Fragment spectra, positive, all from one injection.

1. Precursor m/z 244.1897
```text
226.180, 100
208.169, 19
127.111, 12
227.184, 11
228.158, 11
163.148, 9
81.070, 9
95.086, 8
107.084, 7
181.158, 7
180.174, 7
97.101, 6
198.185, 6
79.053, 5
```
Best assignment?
Likely formula C13H25NO3 ([M+H]+, ion C13H26NO3+). Likely class: Fatty Acyls. Confidence 0.94. tR 458 s.
Peak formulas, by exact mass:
- 228.158 C12H22NO3+
- 226.180 C13H24NO2+
- 208.169 C13H22NO+
- 198.185 C12H24NO+
- 181.158 C12H21O+
- 180.174 C12H22N+
- 163.148 C12H19+
- 127.111 C8H15O+
- 107.084 C8H11+
- 97.101 C7H13+
- 95.086 C7H11+
- 81.070 C6H9+
Structure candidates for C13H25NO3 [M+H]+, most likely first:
- 13-amino-13-oxotridecanoic acid, NC(=O)CCCCCCCCCCCC(=O)O (in silico) 0.21
- none of these 0.79

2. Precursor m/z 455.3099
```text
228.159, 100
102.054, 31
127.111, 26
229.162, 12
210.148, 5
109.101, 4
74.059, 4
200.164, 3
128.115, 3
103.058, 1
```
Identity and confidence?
The ion is C24H43N2O6+. Confidence 1.00. tR 459 s.
Peak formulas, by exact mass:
- 228.159 C12H22NO3+
- 210.148 C12H20NO2+
- 127.111 C8H15O+
- 102.054 C4H8NO2+

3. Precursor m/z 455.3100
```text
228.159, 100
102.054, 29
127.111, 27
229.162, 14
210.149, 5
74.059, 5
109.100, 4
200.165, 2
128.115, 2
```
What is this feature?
The ion is C24H43N2O6+. Likely class: Carboxylic acids and derivatives. Confidence 1.00. tR 460 s.
Peak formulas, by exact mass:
- 228.159 C12H22NO3+
- 210.149 C12H20NO2+
- 127.111 C8H15O+
- 109.100 C8H13+
- 102.054 C4H8NO2+
- 74.059 C3H8NO+

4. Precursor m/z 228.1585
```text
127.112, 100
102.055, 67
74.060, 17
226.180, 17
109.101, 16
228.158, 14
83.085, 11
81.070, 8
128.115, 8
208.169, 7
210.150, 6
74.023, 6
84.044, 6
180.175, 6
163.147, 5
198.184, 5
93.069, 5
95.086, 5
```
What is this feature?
[M+H]+ of C12H21NO3. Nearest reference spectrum C8-homoserine lactone, C1(NC(=O)CCCCCCC)CCOC1=O; the fit is partial, so an isomer is as likely. tR 465 s.
Peak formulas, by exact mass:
- 228.158 C12H22NO3+ (precursor)
- 127.112 C8H15O+
- 109.101 C8H13+
- 102.055 C4H8NO2+
- 84.044 C4H6NO+
- 83.085 C6H11+
- 81.070 C6H9+
- 74.023 C2H4NO2+

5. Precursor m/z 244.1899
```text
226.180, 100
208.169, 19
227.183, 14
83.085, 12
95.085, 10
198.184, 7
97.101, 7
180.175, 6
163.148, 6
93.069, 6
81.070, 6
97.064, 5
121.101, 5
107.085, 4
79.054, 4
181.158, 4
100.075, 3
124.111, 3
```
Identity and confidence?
Likely formula C13H25NO3 ([M+H]+, ion C13H26NO3+). Likely class: Fatty Acyls. Confidence 0.96. tR 466 s.
Peak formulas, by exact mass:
- 226.180 C13H24NO2+
- 208.169 C13H22NO+
- 198.184 C12H24NO+
- 180.175 C12H22N+
- 163.148 C12H19+
- 121.101 C9H13+
- 107.085 C8H11+
- 97.101 C7H13+
- 97.064 C6H9O+
- 95.085 C7H11+
- 93.069 C7H9+
- 83.085 C6H11+
- 81.070 C6H9+
Structure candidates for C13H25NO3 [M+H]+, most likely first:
- 13-amino-13-oxotridecanoic acid, NC(=O)CCCCCCCCCCCC(=O)O (in silico) 0.21
- none of these 0.79

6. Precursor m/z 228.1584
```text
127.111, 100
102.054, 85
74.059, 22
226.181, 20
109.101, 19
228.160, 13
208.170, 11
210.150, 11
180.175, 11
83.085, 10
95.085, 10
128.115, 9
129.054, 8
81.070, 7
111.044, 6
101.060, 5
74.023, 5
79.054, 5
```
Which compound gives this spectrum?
Formula C12H21NO3, ion [M+H]+. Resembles C8-homoserine lactone (O=C1OCCC1NC(=O)CCCCCCC) but not peak for peak; possibly an isomer. tR 467 s.
Peak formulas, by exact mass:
- 228.160 C12H22NO3+ (precursor)
- 127.111 C8H15O+
- 109.101 C8H13+
- 102.054 C4H8NO2+
- 83.085 C6H11+
- 81.070 C6H9+
- 74.023 C2H4NO2+

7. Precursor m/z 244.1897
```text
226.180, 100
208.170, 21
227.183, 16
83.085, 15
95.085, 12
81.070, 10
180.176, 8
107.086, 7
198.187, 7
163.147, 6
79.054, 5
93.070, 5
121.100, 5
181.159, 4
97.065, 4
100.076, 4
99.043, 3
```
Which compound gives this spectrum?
Likely formula C13H25NO3 ([M+H]+, ion C13H26NO3+). Confidence 0.96. tR 467 s.
Peak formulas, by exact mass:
- 226.180 C13H24NO2+
- 208.170 C13H22NO+
- 181.159 C12H21O+
- 163.147 C12H19+
- 107.086 C8H11+
- 100.076 C5H10NO+
- 97.065 C6H9O+
- 95.085 C7H11+
- 93.070 C7H9+
- 83.085 C6H11+
- 81.070 C6H9+
- 79.054 C6H7+
Structure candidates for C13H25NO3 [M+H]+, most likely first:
- 13-amino-13-oxotridecanoic acid, NC(=O)CCCCCCCCCCCC(=O)O (in silico) 0.21
- none of these 0.79

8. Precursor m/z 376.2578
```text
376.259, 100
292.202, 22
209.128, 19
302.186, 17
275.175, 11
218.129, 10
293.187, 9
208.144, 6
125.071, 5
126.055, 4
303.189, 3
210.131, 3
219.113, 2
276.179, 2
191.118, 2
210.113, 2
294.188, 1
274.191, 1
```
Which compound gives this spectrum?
The ion is C21H34N3O3+. Likely class: Benzene and substituted derivatives. Confidence 0.94. tR 569 s.
Peak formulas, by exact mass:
- 376.259 C21H34N3O3+ (precursor)
- 302.186 C17H24N3O2+
- 293.187 C19H23N3+•
- 292.202 C16H26N3O2+
- 275.175 C16H23N2O2+
- 274.191 C16H24N3O+
- 219.113 C12H15N2O2+
- 218.129 C12H16N3O+
- 210.113 C11H16NO3+
- 209.128 C11H17N2O2+
- 208.144 C11H18N3O+
- 191.118 C11H15N2O+
- 126.055 C6H8NO2+
- 125.071 C6H9N2O+

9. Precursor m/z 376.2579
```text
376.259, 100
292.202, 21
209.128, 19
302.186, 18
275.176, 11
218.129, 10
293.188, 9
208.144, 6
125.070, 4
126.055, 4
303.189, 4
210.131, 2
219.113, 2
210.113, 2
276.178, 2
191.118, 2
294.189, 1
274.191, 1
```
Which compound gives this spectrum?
The ion is C21H34N3O3+. Likely class: Benzene and substituted derivatives. Confidence 0.94. tR 572 s.
Peak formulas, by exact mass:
- 376.259 C21H34N3O3+ (precursor)
- 302.186 C17H24N3O2+
- 293.188 C19H23N3+•
- 292.202 C16H26N3O2+
- 275.176 C16H23N2O2+
- 274.191 C16H24N3O+
- 219.113 C12H15N2O2+
- 218.129 C12H16N3O+
- 209.128 C11H17N2O2+
- 208.144 C11H18N3O+
- 191.118 C11H15N2O+
- 126.055 C6H8NO2+
- 125.070 C6H9N2O+

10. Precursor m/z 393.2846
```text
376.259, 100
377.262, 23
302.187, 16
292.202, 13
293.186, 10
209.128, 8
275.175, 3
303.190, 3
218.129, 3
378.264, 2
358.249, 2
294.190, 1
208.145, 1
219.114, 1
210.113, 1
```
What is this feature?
The ion is C21H37N4O3+. Likely class: Benzene and substituted derivatives. Confidence 0.97. tR 572 s.
Peak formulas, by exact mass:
- 376.259 C21H34N3O3+
- 302.187 C19H26O3+•
- 293.186 C16H25N2O3+
- 292.202 C16H26N3O2+
- 209.128 C11H17N2O2+

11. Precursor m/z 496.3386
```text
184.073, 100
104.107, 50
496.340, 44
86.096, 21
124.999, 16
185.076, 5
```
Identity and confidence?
lysophosphatidylcholine; LPC 16:0; C24H50NO7P; [M+H]+. The spectrum gives chain length, not branching or attachment site. tR 701 s.
Peak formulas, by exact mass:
- 496.340 C24H51NO7P+ (precursor)
- 184.073 C5H15NO4P+
- 124.999 C2H6O4P+
- 104.107 C5H14NO+
- 86.096 C5H12N+

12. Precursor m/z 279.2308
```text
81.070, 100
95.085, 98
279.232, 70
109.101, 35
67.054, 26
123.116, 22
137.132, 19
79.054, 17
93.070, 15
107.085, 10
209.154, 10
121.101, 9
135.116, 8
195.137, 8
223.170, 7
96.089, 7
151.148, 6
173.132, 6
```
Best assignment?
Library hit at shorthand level: FA 18:3 | C18H30O2 | [M+H]+. tR 706 s.
Peak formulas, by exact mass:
- 279.232 C18H31O2+ (precursor)
- 223.170 C14H23O2+
- 209.154 C13H21O2+
- 195.137 C12H19O2+
- 151.148 C11H19+
- 137.132 C10H17+
- 135.116 C10H15+
- 123.116 C9H15+
- 121.101 C9H13+
- 109.101 C8H13+
- 107.085 C8H11+
- 95.085 C7H11+
- 93.070 C7H9+
- 81.070 C6H9+
- 79.054 C6H7+
- 67.054 C5H7+

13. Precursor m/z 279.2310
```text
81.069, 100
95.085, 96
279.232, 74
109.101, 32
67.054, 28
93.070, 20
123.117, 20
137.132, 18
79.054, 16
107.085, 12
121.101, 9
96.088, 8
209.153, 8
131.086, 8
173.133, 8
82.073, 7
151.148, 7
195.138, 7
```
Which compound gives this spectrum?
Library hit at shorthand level: FA 18:3 | C18H30O2 | [M+H]+. Double-bond position and branching are not determined. tR 709 s.
Peak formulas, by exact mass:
- 279.232 C18H31O2+ (precursor)
- 209.153 C13H21O2+
- 195.138 C12H19O2+
- 151.148 C11H19+
- 137.132 C10H17+
- 131.086 C10H11+
- 123.117 C9H15+
- 121.101 C9H13+
- 109.101 C8H13+
- 107.085 C8H11+
- 95.085 C7H11+
- 93.070 C7H9+
- 81.069 C6H9+
- 79.054 C6H7+
- 67.054 C5H7+

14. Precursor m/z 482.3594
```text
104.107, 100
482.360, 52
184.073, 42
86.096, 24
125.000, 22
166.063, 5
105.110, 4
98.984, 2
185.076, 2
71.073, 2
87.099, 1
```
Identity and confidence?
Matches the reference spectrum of LPC O-16:0: C24H52NO6P, ion [M+H]+. (ether lysophosphatidylcholine). tR 719 s.
Peak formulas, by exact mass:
- 482.360 C24H53NO6P+ (precursor)
- 184.073 C5H15NO4P+
- 166.063 C5H13NO3P+
- 125.000 C2H6O4P+
- 104.107 C5H14NO+
- 98.984 H4O4P+
- 86.096 C5H12N+

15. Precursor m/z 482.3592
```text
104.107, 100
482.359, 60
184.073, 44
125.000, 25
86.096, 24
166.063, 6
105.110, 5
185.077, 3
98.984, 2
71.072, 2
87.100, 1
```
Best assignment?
Lipid LPC O-16:0 (C24H52NO6P, [M+H]+), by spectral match. Belongs to ether lysophosphatidylcholine. tR 721 s.
Peak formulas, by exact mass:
- 482.359 C24H53NO6P+ (precursor)
- 184.073 C5H15NO4P+
- 166.063 C5H13NO3P+
- 125.000 C2H6O4P+
- 104.107 C5H14NO+
- 98.984 H4O4P+
- 86.096 C5H12N+

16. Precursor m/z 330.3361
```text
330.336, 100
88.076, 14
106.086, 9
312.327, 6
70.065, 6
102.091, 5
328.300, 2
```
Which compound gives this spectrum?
The ion is C20H44NO2+. Likely class: Fatty Acyls. Confidence 1.00. tR 722 s.
Peak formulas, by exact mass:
- 330.336 C20H44NO2+ (precursor)
- 312.327 C20H42NO+

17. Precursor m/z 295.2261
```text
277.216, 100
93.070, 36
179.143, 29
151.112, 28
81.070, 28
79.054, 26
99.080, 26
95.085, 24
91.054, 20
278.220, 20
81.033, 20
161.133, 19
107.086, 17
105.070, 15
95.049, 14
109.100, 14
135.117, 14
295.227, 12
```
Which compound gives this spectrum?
Likely formula C18H30O3 ([M+H]+, ion C18H31O3+). Confidence 0.91. tR 734 s.
Peak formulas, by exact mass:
- 295.227 C18H31O3+ (precursor)
- 277.216 C18H29O2+
- 179.143 C12H19O+
- 161.133 C12H17+
- 151.112 C10H15O+
- 135.117 C10H15+
- 109.100 C8H13+
- 107.086 C8H11+
- 105.070 C8H9+
- 99.080 C6H11O+
- 95.085 C7H11+
- 95.049 C6H7O+
- 93.070 C7H9+
- 91.054 C7H7+
- 81.070 C6H9+
- 81.033 C5H5O+
- 79.054 C6H7+

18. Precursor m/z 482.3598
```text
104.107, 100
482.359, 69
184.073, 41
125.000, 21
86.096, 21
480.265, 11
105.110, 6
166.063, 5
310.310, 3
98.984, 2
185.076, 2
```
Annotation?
Lipid LPC O-16:0 (C24H52NO6P, [M+H]+), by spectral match. Branching and the place of the chain on the backbone are not determined. Belongs to ether lysophosphatidylcholine. tR 734 s.
Peak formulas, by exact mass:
- 482.359 C24H53NO6P+ (precursor)
- 184.073 C5H15NO4P+
- 166.063 C5H13NO3P+
- 125.000 C2H6O4P+
- 104.107 C5H14NO+
- 98.984 H4O4P+
- 86.096 C5H12N+

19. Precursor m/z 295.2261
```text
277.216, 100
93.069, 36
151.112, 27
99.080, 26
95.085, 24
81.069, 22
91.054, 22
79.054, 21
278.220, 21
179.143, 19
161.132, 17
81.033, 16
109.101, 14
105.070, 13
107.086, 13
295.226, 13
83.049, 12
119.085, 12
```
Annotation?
The ion is C18H31O3+. Confidence 1.00. tR 735 s.
Peak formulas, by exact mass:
- 295.226 C18H31O3+ (precursor)
- 277.216 C18H29O2+
- 179.143 C12H19O+
- 161.132 C12H17+
- 151.112 C10H15O+
- 119.085 C9H11+
- 109.101 C8H13+
- 107.086 C8H11+
- 105.070 C8H9+
- 99.080 C6H11O+
- 95.085 C7H11+
- 93.069 C7H9+
- 91.054 C7H7+
- 83.049 C5H7O+
- 81.069 C6H9+
- 81.033 C5H5O+
- 79.054 C6H7+

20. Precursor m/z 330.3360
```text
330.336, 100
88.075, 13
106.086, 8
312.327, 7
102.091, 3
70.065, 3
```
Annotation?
The ion is C20H44NO2+. Likely class: Fatty Acyls. Confidence 1.00. tR 735 s.
Peak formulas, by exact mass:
- 330.336 C20H44NO2+ (precursor)
- 312.327 C20H42NO+

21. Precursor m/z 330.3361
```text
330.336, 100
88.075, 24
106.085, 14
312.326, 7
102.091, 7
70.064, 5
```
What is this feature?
The ion is C20H44NO2+. Likely class: Fatty Acyls. Confidence 1.00. tR 737 s.
Peak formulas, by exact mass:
- 330.336 C20H44NO2+ (precursor)
- 312.326 C20H42NO+

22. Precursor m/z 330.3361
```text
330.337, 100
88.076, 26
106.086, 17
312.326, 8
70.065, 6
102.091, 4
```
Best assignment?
The ion is C20H44NO2+. Likely class: Fatty Acyls. Confidence 1.00. tR 738 s.
Peak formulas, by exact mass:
- 330.337 C20H44NO2+ (precursor)
- 312.326 C20H42NO+

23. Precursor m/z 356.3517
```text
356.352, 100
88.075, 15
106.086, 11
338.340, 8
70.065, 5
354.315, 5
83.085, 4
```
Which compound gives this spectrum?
The ion is C22H46NO2+. Confidence 1.00. tR 746 s.
Peak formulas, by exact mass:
- 356.352 C22H46NO2+ (precursor)
- 338.340 C22H44NO+
- 106.086 C4H12NO2+
- 88.075 C4H10NO+
- 83.085 C6H11+
- 70.065 C4H8N+
Structure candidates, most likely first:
- n-oleyldiethanolamine, CCCCCCCCC=CCCCCCCCCN(CCO)CCO as [M+H]+ 0.41
- 16-cyclohexylhexadecanoic acid, O=C(O)CCCCCCCCCCCCCCCC1CCCCC1 as [M+NH4]+ 0.19
- none of these 0.40

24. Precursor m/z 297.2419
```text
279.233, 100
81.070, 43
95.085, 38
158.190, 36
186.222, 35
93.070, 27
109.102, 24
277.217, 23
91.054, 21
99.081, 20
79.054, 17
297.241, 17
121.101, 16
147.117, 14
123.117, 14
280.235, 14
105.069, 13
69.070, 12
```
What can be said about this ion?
The ion is C18H33O3+. Likely class: Fatty Acyls. Confidence 1.00. tR 759 s.
Peak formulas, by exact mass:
- 297.241 C18H33O3+ (precursor)
- 279.233 C18H31O2+
- 147.117 C11H15+
- 123.117 C9H15+
- 121.101 C9H13+
- 109.102 C8H13+
- 105.069 C8H9+
- 99.081 C6H11O+
- 95.085 C7H11+
- 93.070 C7H9+
- 91.054 C7H7+
- 81.070 C6H9+
- 79.054 C6H7+
- 69.070 C5H9+

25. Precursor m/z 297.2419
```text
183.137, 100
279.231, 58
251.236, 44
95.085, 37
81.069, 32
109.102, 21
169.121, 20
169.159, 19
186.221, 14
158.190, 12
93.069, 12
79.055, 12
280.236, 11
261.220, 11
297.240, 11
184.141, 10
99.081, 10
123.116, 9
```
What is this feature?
The ion is C18H33O3+. Confidence 0.99. tR 769 s.
Peak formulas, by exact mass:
- 297.240 C18H33O3+ (precursor)
- 279.231 C18H31O2+
- 261.220 C18H29O+
- 251.236 C17H31O+
- 183.137 C11H19O2+
- 169.159 C11H21O+
- 169.121 C10H17O2+
- 123.116 C9H15+
- 109.102 C8H13+
- 99.081 C6H11O+
- 95.085 C7H11+
- 93.069 C7H9+
- 81.069 C6H9+
- 79.055 C6H7+

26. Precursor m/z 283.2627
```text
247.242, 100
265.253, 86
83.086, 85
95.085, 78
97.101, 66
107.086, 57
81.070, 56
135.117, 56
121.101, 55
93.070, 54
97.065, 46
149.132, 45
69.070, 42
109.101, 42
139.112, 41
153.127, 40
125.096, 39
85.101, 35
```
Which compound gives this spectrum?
The ion is C18H35O2+. Confidence 1.00. tR 778 s.
Peak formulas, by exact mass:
- 265.253 C18H33O+
- 247.242 C18H31+
- 153.127 C10H17O+
- 149.132 C11H17+
- 139.112 C9H15O+
- 135.117 C10H15+
- 125.096 C8H13O+
- 121.101 C9H13+
- 109.101 C8H13+
- 107.086 C8H11+
- 97.101 C7H13+
- 97.065 C6H9O+
- 95.085 C7H11+
- 93.070 C7H9+
- 85.101 C6H13+
- 83.086 C6H11+
- 81.070 C6H9+
- 69.070 C5H9+

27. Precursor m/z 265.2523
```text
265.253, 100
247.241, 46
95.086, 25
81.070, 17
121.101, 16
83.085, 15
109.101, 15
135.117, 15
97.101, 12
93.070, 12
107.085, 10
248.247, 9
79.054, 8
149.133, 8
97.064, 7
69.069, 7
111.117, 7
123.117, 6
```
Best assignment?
The ion is C18H33O+. Likely class: Fatty Acyls. Confidence 1.00. tR 778 s.
Peak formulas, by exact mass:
- 265.253 C18H33O+ (precursor)
- 247.241 C18H31+
- 149.133 C11H17+
- 135.117 C10H15+
- 123.117 C9H15+
- 121.101 C9H13+
- 111.117 C8H15+
- 109.101 C8H13+
- 107.085 C8H11+
- 97.101 C7H13+
- 97.064 C6H9O+
- 95.086 C7H11+
- 93.070 C7H9+
- 83.085 C6H11+
- 81.070 C6H9+
- 79.054 C6H7+
- 69.069 C5H9+

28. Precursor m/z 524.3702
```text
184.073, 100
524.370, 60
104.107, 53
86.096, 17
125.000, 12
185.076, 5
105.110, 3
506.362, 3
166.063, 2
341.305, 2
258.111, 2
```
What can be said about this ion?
lysophosphatidylcholine; LPC 18:0; C26H54NO7P; [M+H]+. tR 780 s.
Peak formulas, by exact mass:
- 524.370 C26H55NO7P+ (precursor)
- 184.073 C5H15NO4P+
- 125.000 C2H6O4P+
- 104.107 C5H14NO+
- 86.096 C5H12N+

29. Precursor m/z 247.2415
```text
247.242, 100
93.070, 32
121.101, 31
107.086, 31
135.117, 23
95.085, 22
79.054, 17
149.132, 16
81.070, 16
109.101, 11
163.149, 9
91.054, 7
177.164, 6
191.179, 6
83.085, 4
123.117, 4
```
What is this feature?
The ion is C18H31+. Confidence 1.00. tR 781 s.
Peak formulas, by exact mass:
- 247.242 C18H31+ (precursor)
- 191.179 C14H23+
- 177.164 C13H21+
- 149.132 C11H17+
- 135.117 C10H15+
- 123.117 C9H15+
- 121.101 C9H13+
- 109.101 C8H13+
- 107.086 C8H11+
- 95.085 C7H11+
- 93.070 C7H9+
- 91.054 C7H7+
- 83.085 C6H11+
- 81.070 C6H9+
- 79.054 C6H7+

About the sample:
Source given for the study: Burkholderia cenocepacia
Mass spectrometer: impact II
Data set: Burkholderia trimethoprim SCFM2vsLB
